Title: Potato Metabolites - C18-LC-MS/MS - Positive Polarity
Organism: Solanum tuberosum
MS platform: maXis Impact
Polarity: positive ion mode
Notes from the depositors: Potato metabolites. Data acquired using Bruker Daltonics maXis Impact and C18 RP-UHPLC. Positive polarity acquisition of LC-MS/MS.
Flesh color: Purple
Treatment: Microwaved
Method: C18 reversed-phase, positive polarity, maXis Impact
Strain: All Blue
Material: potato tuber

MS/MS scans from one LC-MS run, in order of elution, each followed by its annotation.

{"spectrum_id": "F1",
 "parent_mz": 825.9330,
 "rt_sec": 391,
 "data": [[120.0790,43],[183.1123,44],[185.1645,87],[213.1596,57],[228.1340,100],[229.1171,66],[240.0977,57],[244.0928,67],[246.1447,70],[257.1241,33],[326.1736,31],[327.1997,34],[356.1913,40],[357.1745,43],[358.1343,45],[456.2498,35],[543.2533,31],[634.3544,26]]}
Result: Unassigned.

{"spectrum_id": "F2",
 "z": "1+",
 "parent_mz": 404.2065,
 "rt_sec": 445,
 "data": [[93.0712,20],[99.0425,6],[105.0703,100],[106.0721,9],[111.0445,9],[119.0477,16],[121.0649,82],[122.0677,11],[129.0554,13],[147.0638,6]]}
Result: Likely formula C22H26O6 ([M+NH4]+, ion C22H30NO6+). (p = 0.93).
Peaks:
- 129.0554 C6H9O3+
- 121.0649 C8H9O+
- 111.0445 C6H7O2+
- 105.0703 C8H9+
Possible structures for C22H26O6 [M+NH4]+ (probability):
- Cc1ccc(C2OC3COC(c4ccc(C)cc4)OC3C(C(O)CO)O2)cc1, p=47%
- Cc1ccc(C2OCC(C(O)C(O)C3COC(c4ccc(C)cc4)O3)O2)cc1, p=9%
- Cc1ccccc1C1OC2COC(c3ccccc3C)OC2C(C(O)CO)O1, p=4%
- Cc1ccc(C2OCC(C3OC(c4ccc(C)cc4)OC3C(O)CO)O2)cc1, p=3%
- none of these, p=37%

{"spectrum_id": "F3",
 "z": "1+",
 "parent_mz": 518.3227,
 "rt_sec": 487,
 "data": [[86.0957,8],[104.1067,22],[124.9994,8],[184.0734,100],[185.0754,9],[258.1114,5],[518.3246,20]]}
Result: Level 3: LPC 18:3 | C26H48NO7P | [M+H]+. Double-bond position and branching are not determined.
Peaks:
- 518.3246 precursor
- 184.0734 C5H15NO4P+
- 124.9994 C2H6O4P+
- 104.1067 C5H14NO+
- 86.0957 C5H12N+

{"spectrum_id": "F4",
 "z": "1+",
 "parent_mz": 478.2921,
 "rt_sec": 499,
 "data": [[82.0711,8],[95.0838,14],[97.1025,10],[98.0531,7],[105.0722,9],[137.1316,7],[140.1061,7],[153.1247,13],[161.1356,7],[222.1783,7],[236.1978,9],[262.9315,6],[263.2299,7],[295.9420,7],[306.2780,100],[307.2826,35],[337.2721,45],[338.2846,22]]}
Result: Level 3: LPE 18:2 | C23H44NO7P | [M+H]+.
Peaks:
- 337.2721 C21H37O3+ (C2H8NO4P lost)
- 306.2780 C20H36NO+ (C3H9O6P lost)
- 140.1061 C8H14NO+
- 137.1316 C10H17+

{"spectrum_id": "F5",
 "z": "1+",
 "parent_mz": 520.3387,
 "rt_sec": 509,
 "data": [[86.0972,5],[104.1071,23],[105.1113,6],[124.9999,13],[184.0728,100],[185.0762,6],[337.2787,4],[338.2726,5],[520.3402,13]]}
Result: Fragments are those of a lysophosphatidylcholine. Mass fits LPC 18:2, C26H50NO7P, as [M+H]+. Double-bond position and branching are not determined.
Peaks:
- 520.3402 precursor
- 184.0728 C5H15NO4P+
- 124.9999 C2H6O4P+
- 104.1071 C5H14NO+
- 86.0972 C5H12N+
